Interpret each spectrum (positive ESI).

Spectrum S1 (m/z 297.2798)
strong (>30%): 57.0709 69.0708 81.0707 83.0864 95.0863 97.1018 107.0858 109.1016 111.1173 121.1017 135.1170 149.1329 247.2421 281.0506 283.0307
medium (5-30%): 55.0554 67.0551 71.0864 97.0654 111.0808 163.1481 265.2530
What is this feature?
Ion formula C19H37O2+; adduct and structure open. Likely class: Fatty Acyls. Confidence 1.00. Retention time: 6.8 min.
Peaks: 163.1481 = C12H19+ | 149.1329 = C11H17+ | 135.1170 = C10H15+ | 121.1017 = C9H13+ | 111.1173 = C8H15+ | 111.0808 = C7H11O+ | 109.1016 = C8H13+ | 107.0858 = C8H11+ | 97.1018 = C7H13+ | 97.0654 = C6H9O+ | 95.0863 = C7H11+ | 83.0864 = C6H11+ | 81.0707 = C6H9+ | 71.0864 = C5H11+ | 69.0708 = C5H9+ | 67.0551 = C5H7+ | 57.0709 = C4H9+ | 55.0554 = C4H7+

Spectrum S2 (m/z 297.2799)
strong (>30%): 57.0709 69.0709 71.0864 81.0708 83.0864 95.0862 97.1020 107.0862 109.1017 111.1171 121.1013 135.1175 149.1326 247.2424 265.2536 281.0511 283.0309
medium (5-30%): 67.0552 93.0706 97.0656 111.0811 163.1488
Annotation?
Ion formula C19H37O2+; adduct and structure open. Likely class: Fatty Acyls. Confidence 1.00. Retention time: 6.9 min.
Peaks: 265.2536 = C18H33O+ (CH4O lost) | 163.1488 = C12H19+ | 149.1326 = C11H17+ | 135.1175 = C10H15+ | 121.1013 = C9H13+ | 111.1171 = C8H15+ | 111.0811 = C7H11O+ | 109.1017 = C8H13+ | 107.0862 = C8H11+ | 97.1020 = C7H13+ | 97.0656 = C6H9O+ | 95.0862 = C7H11+ | 93.0706 = C7H9+ | 83.0864 = C6H11+ | 81.0708 = C6H9+ | 71.0864 = C5H11+ | 69.0709 = C5H9+ | 67.0552 = C5H7+ | 57.0709 = C4H9+

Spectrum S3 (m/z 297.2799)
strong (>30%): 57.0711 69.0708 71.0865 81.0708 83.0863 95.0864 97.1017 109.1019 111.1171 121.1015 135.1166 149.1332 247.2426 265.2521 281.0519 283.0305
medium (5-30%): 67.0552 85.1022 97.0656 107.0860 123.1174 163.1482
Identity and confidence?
Ion formula C19H37O2+; adduct and structure open. Likely class: Fatty Acyls. Confidence 1.00. Retention time: 6.7 min.
Peaks: 247.2426 = C18H31+ (CH6O2 lost) | 163.1482 = C12H19+ | 149.1332 = C11H17+ | 135.1166 = C10H15+ | 123.1174 = C9H15+ | 121.1015 = C9H13+ | 111.1171 = C8H15+ | 109.1019 = C8H13+ | 107.0860 = C8H11+ | 97.1017 = C7H13+ | 97.0656 = C6H9O+ | 95.0864 = C7H11+ | 85.1022 = C6H13+ | 83.0863 = C6H11+ | 81.0708 = C6H9+ | 71.0865 = C5H11+ | 69.0708 = C5H9+ | 67.0552 = C5H7+ | 57.0711 = C4H9+

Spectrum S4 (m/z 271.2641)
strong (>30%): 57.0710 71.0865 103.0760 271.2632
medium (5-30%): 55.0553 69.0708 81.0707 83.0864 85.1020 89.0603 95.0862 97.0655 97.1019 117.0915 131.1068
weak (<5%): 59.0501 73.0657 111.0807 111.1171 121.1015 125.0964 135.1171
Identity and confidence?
Likely formula C17H34O2 ([M+H]+, ion C17H35O2+). Likely class: Fatty Acyls. Confidence 0.99. Retention time: 6.9 min.
Peaks: 271.2632 = C17H35O2+ precursor | 135.1171 = C10H15+ | 131.1068 = C7H15O2+ | 125.0964 = C8H13O+ | 121.1015 = C9H13+ | 117.0915 = C6H13O2+ | 111.1171 = C8H15+ | 111.0807 = C7H11O+ | 103.0760 = C5H11O2+ | 97.1019 = C7H13+ | 97.0655 = C6H9O+ | 95.0862 = C7H11+ | 85.1020 = C6H13+ | 83.0864 = C6H11+ | 81.0707 = C6H9+ | 73.0657 = C4H9O+ | 71.0865 = C5H11+ | 69.0708 = C5H9+ | 59.0501 = C3H7O+ | 57.0710 = C4H9+ | 55.0553 = C4H7+
Possible structures for C17H34O2 [M+H]+ (probability): Methyl hexadecanoate, CCCCCCCCCCCCCCCC(=O)OC: 0.38 | something else: 0.62

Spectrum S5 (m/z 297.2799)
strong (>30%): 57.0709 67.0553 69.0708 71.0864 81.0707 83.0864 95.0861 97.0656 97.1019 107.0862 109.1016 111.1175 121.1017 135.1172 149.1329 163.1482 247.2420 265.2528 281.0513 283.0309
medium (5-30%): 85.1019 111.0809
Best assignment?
Ion formula C19H37O2+; adduct and structure open. Likely class: Fatty Acyls. Confidence 1.00. Retention time: 6.7 min.
Peaks: 163.1482 = C12H19+ | 149.1329 = C11H17+ | 135.1172 = C10H15+ | 121.1017 = C9H13+ | 111.1175 = C8H15+ | 111.0809 = C7H11O+ | 109.1016 = C8H13+ | 107.0862 = C8H11+ | 97.1019 = C7H13+ | 97.0656 = C6H9O+ | 95.0861 = C7H11+ | 85.1019 = C6H13+ | 83.0864 = C6H11+ | 81.0707 = C6H9+ | 71.0864 = C5H11+ | 69.0708 = C5H9+ | 67.0553 = C5H7+ | 57.0709 = C4H9+

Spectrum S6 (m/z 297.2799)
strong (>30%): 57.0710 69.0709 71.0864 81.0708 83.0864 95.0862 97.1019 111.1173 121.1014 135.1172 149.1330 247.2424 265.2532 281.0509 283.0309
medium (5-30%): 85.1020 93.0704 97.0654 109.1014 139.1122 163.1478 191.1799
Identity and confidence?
Ion formula C19H37O2+; adduct and structure open. Likely class: Fatty Acyls. Confidence 1.00. Retention time: 6.8 min.
Peaks: 265.2532 = C18H33O+ (CH4O lost) | 149.1330 = C11H17+ | 139.1122 = C9H15O+ | 135.1172 = C10H15+ | 121.1014 = C9H13+ | 111.1173 = C8H15+ | 109.1014 = C8H13+ | 97.1019 = C7H13+ | 97.0654 = C6H9O+ | 95.0862 = C7H11+ | 93.0704 = C7H9+ | 85.1020 = C6H13+ | 83.0864 = C6H11+ | 81.0708 = C6H9+ | 71.0864 = C5H11+ | 69.0709 = C5H9+ | 57.0710 = C4H9+

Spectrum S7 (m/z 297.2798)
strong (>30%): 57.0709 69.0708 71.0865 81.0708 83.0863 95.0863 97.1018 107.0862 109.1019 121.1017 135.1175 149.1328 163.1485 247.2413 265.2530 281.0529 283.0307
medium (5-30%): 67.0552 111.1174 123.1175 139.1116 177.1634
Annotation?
Ion formula C19H37O2+; adduct and structure open. Likely class: Fatty Acyls. Confidence 1.00. Retention time: 6.9 min.
Peaks: 163.1485 = C12H19+ | 149.1328 = C11H17+ | 139.1116 = C9H15O+ | 135.1175 = C10H15+ | 123.1175 = C9H15+ | 121.1017 = C9H13+ | 111.1174 = C8H15+ | 109.1019 = C8H13+ | 107.0862 = C8H11+ | 97.1018 = C7H13+ | 95.0863 = C7H11+ | 83.0863 = C6H11+ | 81.0708 = C6H9+ | 71.0865 = C5H11+ | 69.0708 = C5H9+ | 67.0552 = C5H7+ | 57.0709 = C4H9+

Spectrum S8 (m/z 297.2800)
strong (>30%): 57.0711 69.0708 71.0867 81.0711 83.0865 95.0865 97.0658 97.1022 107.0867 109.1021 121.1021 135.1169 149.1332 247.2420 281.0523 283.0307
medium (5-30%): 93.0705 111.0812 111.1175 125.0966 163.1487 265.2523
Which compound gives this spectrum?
Ion formula C19H37O2+; adduct and structure open. Likely class: Fatty Acyls. Confidence 1.00. Retention time: 6.8 min.
Peaks: 163.1487 = C12H19+ | 149.1332 = C11H17+ | 135.1169 = C10H15+ | 125.0966 = C8H13O+ | 121.1021 = C9H13+ | 111.1175 = C8H15+ | 111.0812 = C7H11O+ | 109.1021 = C8H13+ | 107.0867 = C8H11+ | 97.1022 = C7H13+ | 97.0658 = C6H9O+ | 95.0865 = C7H11+ | 93.0705 = C7H9+ | 83.0865 = C6H11+ | 81.0711 = C6H9+ | 71.0867 = C5H11+ | 69.0708 = C5H9+ | 57.0711 = C4H9+

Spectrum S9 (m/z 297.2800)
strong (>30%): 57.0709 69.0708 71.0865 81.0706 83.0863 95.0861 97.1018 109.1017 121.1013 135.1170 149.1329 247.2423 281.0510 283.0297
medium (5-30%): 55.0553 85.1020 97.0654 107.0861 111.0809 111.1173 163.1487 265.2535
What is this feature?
Ion formula C19H37O2+; adduct and structure open. Likely class: Fatty Acyls. Confidence 1.00. Retention time: 6.9 min.
Peaks: 265.2535 = C18H33O+ (CH4O lost) | 163.1487 = C12H19+ | 149.1329 = C11H17+ | 135.1170 = C10H15+ | 121.1013 = C9H13+ | 111.1173 = C8H15+ | 111.0809 = C7H11O+ | 109.1017 = C8H13+ | 107.0861 = C8H11+ | 97.1018 = C7H13+ | 97.0654 = C6H9O+ | 95.0861 = C7H11+ | 85.1020 = C6H13+ | 83.0863 = C6H11+ | 81.0706 = C6H9+ | 71.0865 = C5H11+ | 69.0708 = C5H9+ | 57.0709 = C4H9+ | 55.0553 = C4H7+

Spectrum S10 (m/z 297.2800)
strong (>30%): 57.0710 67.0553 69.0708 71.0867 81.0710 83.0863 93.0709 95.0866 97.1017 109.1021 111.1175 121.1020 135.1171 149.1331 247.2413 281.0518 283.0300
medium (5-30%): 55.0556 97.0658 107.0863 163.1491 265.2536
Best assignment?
Ion formula C19H37O2+; adduct and structure open. Likely class: Fatty Acyls. Confidence 1.00. Retention time: 6.7 min.
Peaks: 265.2536 = C18H33O+ (CH4O lost) | 163.1491 = C12H19+ | 149.1331 = C11H17+ | 135.1171 = C10H15+ | 121.1020 = C9H13+ | 111.1175 = C8H15+ | 109.1021 = C8H13+ | 107.0863 = C8H11+ | 97.1017 = C7H13+ | 97.0658 = C6H9O+ | 95.0866 = C7H11+ | 93.0709 = C7H9+ | 83.0863 = C6H11+ | 81.0710 = C6H9+ | 71.0867 = C5H11+ | 69.0708 = C5H9+ | 67.0553 = C5H7+ | 57.0710 = C4H9+

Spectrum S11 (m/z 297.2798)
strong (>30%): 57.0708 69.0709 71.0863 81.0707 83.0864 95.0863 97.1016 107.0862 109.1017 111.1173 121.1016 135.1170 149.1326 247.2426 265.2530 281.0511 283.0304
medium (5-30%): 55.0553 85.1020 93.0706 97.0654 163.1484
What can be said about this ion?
Ion formula C19H37O2+; adduct and structure open. Confidence 1.00. Retention time: 6.9 min.
Peaks: 247.2426 = C18H31+ (CH6O2 lost) | 163.1484 = C12H19+ | 149.1326 = C11H17+ | 135.1170 = C10H15+ | 121.1016 = C9H13+ | 111.1173 = C8H15+ | 109.1017 = C8H13+ | 107.0862 = C8H11+ | 97.1016 = C7H13+ | 97.0654 = C6H9O+ | 95.0863 = C7H11+ | 93.0706 = C7H9+ | 85.1020 = C6H13+ | 83.0864 = C6H11+ | 81.0707 = C6H9+ | 71.0863 = C5H11+ | 69.0709 = C5H9+ | 57.0708 = C4H9+ | 55.0553 = C4H7+

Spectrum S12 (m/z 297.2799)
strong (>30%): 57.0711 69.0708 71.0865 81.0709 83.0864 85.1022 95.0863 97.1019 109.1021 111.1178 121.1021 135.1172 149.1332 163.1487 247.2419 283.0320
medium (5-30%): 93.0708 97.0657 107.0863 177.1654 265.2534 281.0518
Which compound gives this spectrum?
Ion formula C19H37O2+; adduct and structure open. Likely class: Fatty Acyls. Confidence 1.00. Retention time: 6.7 min.
Peaks: 265.2534 = C18H33O+ (CH4O lost) | 163.1487 = C12H19+ | 149.1332 = C11H17+ | 135.1172 = C10H15+ | 121.1021 = C9H13+ | 111.1178 = C8H15+ | 109.1021 = C8H13+ | 107.0863 = C8H11+ | 97.1019 = C7H13+ | 97.0657 = C6H9O+ | 95.0863 = C7H11+ | 93.0708 = C7H9+ | 85.1022 = C6H13+ | 83.0864 = C6H11+ | 81.0709 = C6H9+ | 71.0865 = C5H11+ | 69.0708 = C5H9+ | 57.0711 = C4H9+

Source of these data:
Organism or sample type: Streptomyces coelicolor
Mass spectrometer: Diones UltiMate 3000
Preparation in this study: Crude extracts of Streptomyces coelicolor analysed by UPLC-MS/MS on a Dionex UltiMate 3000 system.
Title: Streptomyces data August 2019
